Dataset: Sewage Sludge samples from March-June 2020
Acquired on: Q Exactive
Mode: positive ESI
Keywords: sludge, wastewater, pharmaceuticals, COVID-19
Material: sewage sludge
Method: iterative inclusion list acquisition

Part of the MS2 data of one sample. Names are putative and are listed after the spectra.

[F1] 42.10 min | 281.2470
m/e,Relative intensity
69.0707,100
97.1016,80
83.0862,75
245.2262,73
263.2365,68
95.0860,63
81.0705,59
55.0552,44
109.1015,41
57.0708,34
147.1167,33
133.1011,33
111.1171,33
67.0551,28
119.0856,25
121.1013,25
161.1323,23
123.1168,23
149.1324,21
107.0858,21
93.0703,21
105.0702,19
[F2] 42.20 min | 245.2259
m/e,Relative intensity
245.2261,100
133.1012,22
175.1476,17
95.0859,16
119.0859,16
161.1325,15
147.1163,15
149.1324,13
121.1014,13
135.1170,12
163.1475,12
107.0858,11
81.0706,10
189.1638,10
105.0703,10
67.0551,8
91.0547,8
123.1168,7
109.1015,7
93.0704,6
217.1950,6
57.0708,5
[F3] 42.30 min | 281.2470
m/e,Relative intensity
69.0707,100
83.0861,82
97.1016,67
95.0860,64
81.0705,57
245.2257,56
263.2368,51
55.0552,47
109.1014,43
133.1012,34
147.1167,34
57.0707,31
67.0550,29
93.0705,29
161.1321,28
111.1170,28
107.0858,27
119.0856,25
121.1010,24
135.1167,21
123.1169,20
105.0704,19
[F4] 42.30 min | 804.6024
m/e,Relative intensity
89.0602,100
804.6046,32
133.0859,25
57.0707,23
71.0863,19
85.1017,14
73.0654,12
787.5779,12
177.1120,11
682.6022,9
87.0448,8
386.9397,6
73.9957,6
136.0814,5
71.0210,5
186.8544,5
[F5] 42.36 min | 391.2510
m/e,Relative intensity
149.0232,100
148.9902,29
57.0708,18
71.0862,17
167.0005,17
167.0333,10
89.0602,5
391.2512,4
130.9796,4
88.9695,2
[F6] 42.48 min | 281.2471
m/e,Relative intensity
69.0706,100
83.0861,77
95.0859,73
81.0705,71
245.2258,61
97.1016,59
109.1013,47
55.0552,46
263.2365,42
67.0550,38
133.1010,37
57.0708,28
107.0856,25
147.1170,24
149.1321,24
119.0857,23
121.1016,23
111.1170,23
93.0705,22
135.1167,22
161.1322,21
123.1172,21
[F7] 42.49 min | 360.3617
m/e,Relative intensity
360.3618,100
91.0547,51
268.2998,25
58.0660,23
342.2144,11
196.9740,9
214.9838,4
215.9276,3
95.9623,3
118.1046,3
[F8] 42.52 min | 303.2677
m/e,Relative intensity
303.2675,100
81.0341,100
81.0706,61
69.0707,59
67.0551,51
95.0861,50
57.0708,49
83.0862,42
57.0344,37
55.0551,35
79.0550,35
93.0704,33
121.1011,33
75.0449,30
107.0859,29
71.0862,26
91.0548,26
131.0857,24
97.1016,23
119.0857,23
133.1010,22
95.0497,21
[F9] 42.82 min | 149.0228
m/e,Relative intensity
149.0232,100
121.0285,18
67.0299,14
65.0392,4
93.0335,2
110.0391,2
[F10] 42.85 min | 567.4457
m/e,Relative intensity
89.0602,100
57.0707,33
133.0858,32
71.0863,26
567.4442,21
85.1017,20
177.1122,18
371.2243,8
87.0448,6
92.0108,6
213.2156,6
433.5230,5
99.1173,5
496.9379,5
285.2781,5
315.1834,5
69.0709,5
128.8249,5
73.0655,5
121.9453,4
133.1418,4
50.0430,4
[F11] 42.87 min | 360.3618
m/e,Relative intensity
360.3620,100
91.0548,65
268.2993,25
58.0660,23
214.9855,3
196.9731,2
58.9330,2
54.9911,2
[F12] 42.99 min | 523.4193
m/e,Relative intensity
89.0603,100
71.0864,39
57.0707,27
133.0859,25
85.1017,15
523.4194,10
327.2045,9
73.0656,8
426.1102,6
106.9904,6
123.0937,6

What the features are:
F1 (281.2470): Ion formula C18H33O2+; adduct and structure open. Likely class: Fatty Acyls.
Peaks: 55.0552 C4H7+ | 57.0708 C4H9+ | 67.0551 C5H7+ | 69.0707 C5H9+ | 81.0705 C6H9+ | 83.0862 C6H11+ (C12H22O2 lost) | 93.0703 C7H9+ (C11H24O2 lost) | 95.0860 C7H11+ (C11H22O2 lost) | 97.1016 C7H13+ (C11H20O2 lost) | 105.0702 C8H9+ (C10H24O2 lost) | 107.0858 C8H11+ (C10H22O2 lost) | 109.1015 C8H13+ (C10H20O2 lost) | 111.1171 C8H15+ (C10H18O2 lost) | 119.0856 C9H11+ (C9H22O2 lost) | 121.1013 C9H13+ (C9H20O2 lost) | 123.1168 C9H15+ (C9H18O2 lost) | 133.1011 C10H13+ (C8H20O2 lost) | 147.1167 C11H15+ (C7H18O2 lost) | 149.1324 C11H17+ (C7H16O2 lost) | 245.2262 C18H29+ (2 H2O lost)
F2 (245.2259): Ion formula C18H29+; adduct and structure open.
Chance of each structure for C18H30O [M+H-H2O]+: octadeca-7,9,12,15-tetraen-6-ol, CCC=CCC=CCC=CC=CC(O)CCCCC: 19% | octadeca-6,10,12,15-tetraen-9-ol, CCC=CCC=CC=CC(O)CC=CCCCCC: 14% | octadeca-4,6,9,12-tetraen-3-ol, CCCCCC=CCC=CCC=CC=CC(O)CC: 3% | none of these: 64%
Peaks: 57.0708 C4H9+ (C14H20 lost) | 67.0551 C5H7+ (C13H22 lost) | 81.0706 C6H9+ (C12H20 lost) | 91.0547 C7H7+ (C11H22 lost) | 93.0704 C7H9+ (C11H20 lost) | 95.0859 C7H11+ (C11H18 lost) | 105.0703 C8H9+ (C10H20 lost) | 107.0858 C8H11+ (C10H18 lost) | 109.1015 C8H13+ (C10H16 lost) | 119.0859 C9H11+ (C9H18 lost) | 121.1014 C9H13+ (C9H16 lost) | 123.1168 C9H15+ (C9H14 lost) | 133.1012 C10H13+ (C8H16 lost) | 135.1170 C10H15+ (C8H14 lost) | 147.1163 C11H15+ (C7H14 lost) | 149.1324 C11H17+ (C7H12 lost) | 161.1325 C12H17+ (C6H12 lost) | 189.1638 C14H21+ (C4H8 lost) | 217.1950 C16H25+ (C2H4 lost) | 245.2261 C18H29+ (precursor)
F3 (281.2470): Ion formula C18H33O2+; adduct and structure open. Likely class: Fatty Acyls.
Peaks: 55.0552 C4H7+ | 57.0707 C4H9+ | 67.0550 C5H7+ | 69.0707 C5H9+ | 81.0705 C6H9+ | 83.0861 C6H11+ (C12H22O2 lost) | 93.0705 C7H9+ (C11H24O2 lost) | 95.0860 C7H11+ (C11H22O2 lost) | 97.1016 C7H13+ (C11H20O2 lost) | 105.0704 C8H9+ (C10H24O2 lost) | 107.0858 C8H11+ (C10H22O2 lost) | 109.1014 C8H13+ (C10H20O2 lost) | 111.1170 C8H15+ (C10H18O2 lost) | 119.0856 C9H11+ (C9H22O2 lost) | 121.1010 C9H13+ (C9H20O2 lost) | 123.1169 C9H15+ (C9H18O2 lost) | 133.1012 C10H13+ (C8H20O2 lost) | 135.1167 C10H15+ (C8H18O2 lost) | 147.1167 C11H15+ (C7H18O2 lost) | 263.2368 C18H31O+ (H2O lost)
F4 (804.6024): Likely formula C40H82O14 ([M+NH4]+, ion C40H86NO14+). Likely class: Organooxygen compounds.
Chance of each structure for C40H82O14 [M+NH4]+: CCCCCCCCCCCCCCOCCOCCOCCOCCOCCOCCOCCOCCOCCOCCOCCOCCOCCO: 51% | none of these: 49%
Peaks: 57.0707 C4H9+ | 71.0863 C5H11+ | 73.0654 C4H9O+ | 85.1017 C6H13+ | 87.0448 C4H7O2+ | 89.0602 C4H9O2+ | 133.0859 C6H13O3+ | 177.1120 C8H17O4+ | 787.5779 C40H83O14+ (NH3 lost) | 804.6046 C40H86NO14+ (precursor)
F5 (391.2510): Not annotated.
F6 (281.2471): Ion formula C18H33O2+; adduct and structure open. Likely class: Fatty Acyls.
Peaks: 55.0552 C4H7+ | 57.0708 C4H9+ | 67.0550 C5H7+ | 69.0706 C5H9+ | 81.0705 C6H9+ | 83.0861 C6H11+ (C12H22O2 lost) | 93.0705 C7H9+ (C11H24O2 lost) | 95.0859 C7H11+ (C11H22O2 lost) | 97.1016 C7H13+ (C11H20O2 lost) | 107.0856 C8H11+ (C10H22O2 lost) | 109.1013 C8H13+ (C10H20O2 lost) | 111.1170 C8H15+ (C10H18O2 lost) | 119.0857 C9H11+ (C9H22O2 lost) | 121.1016 C9H13+ (C9H20O2 lost) | 123.1172 C9H15+ (C9H18O2 lost) | 133.1010 C10H13+ (C8H20O2 lost) | 135.1167 C10H15+ (C8H18O2 lost) | 147.1170 C11H15+ (C7H18O2 lost) | 149.1321 C11H17+ (C7H16O2 lost)
F7 (360.3617): [M]+ of C25H46N: Cetalkonium, CCCCCCCCCCCCCCCC[N+](C)(C)Cc1ccccc1, or an isomer much like it. Likely class: Benzene and substituted derivatives.
Chance of each structure for C25H46N [M]+: Cetalkonium, CCCCCCCCCCCCCCCC[N+](C)(C)Cc1ccccc1: 94% | none of these: 6%
Peaks: 58.0660 C3H8N+ | 91.0547 C7H7+ | 268.2998 C18H38N+ (C7H8 lost) | 360.3618 C25H46N+ (precursor)
F8 (303.2677): Ion formula C21H35O+; adduct and structure open.
Chance of each structure for C21H34O [M+H]+: 2-[(8Z,11Z)-heptadeca-8,11-dienyl]furan, CCCCCC=CCC=CCCCCCCCc1ccco1: 11% | none of these: 89%
Peaks: 55.0551 C4H7+ | 57.0344 C3H5O+ | 57.0708 C4H9+ | 67.0551 C5H7+ | 69.0707 C5H9+ | 71.0862 C5H11+ | 79.0550 C6H7+ | 81.0341 C5H5O+ | 81.0706 C6H9+ | 83.0862 C6H11+ | 91.0548 C7H7+ | 93.0704 C7H9+ | 95.0497 C6H7O+ | 95.0861 C7H11+ | 97.1016 C7H13+ | 107.0859 C8H11+ (C13H24O lost) | 119.0857 C9H11+ (C12H24O lost) | 121.1011 C9H13+ (C12H22O lost) | 131.0857 C10H11+ (C11H24O lost) | 133.1010 C10H13+ (C11H22O lost) | 303.2675 C21H35O+ (precursor)
F9 (149.0228): Ion formula C8H5O3+; adduct and structure open. Possibly formed in the source.
Peaks: 65.0392 C5H5+ (C3O3 lost) | 93.0335 C6H5O+ (C2O2 lost) | 121.0285 C7H5O2+ (CO lost) | 149.0232 C8H5O3+ (precursor)
F10 (567.4457): Likely formula C30H62O9 ([M+H]+, ion C30H63O9+). Likely class: Organooxygen compounds.
Chance of each structure for C30H62O9 [M+H]+: CCCCCCCCCCCCCCOCCOCCOCCOCCOCCOCCOCCOCCO: 51% | none of these: 49%
Peaks: 57.0707 C4H9+ | 69.0709 C5H9+ | 71.0863 C5H11+ | 73.0655 C4H9O+ | 85.1017 C6H13+ | 87.0448 C4H7O2+ | 89.0602 C4H9O2+ | 99.1173 C7H15+ | 133.0858 C6H13O3+ | 177.1122 C8H17O4+ | 567.4442 C30H63O9+ (precursor)
F11 (360.3618): [M]+ of C25H46N: Cetalkonium, CCCCCCCCCCCCCCCC[N+](C)(C)Cc1ccccc1, or an isomer much like it. Likely class: Benzene and substituted derivatives.
Chance of each structure for C25H46N [M]+: Cetalkonium, CCCCCCCCCCCCCCCC[N+](C)(C)Cc1ccccc1: 97% | none of these: 3%
Peaks: 58.0660 C3H8N+ | 91.0548 C7H7+ | 360.3620 C25H46N+ (precursor)
F12 (523.4193): Likely formula C28H58O8 ([M+H]+, ion C28H59O8+). Likely class: Organooxygen compounds.
Chance of each structure for C28H58O8 [M+H]+: CCCCCCCCCCCCCCOCCOCCOCCOCCOCCOCCOCCO: 48% | CCCCCCCCCCCC(C)COCCOCCOCCOCCOCCOCCOCCO (in silico): 3% | none of these: 49%
Peaks: 57.0707 C4H9+ | 71.0864 C5H11+ | 73.0656 C4H9O+ | 85.1017 C6H13+ | 523.4194 C28H59O8+ (precursor)
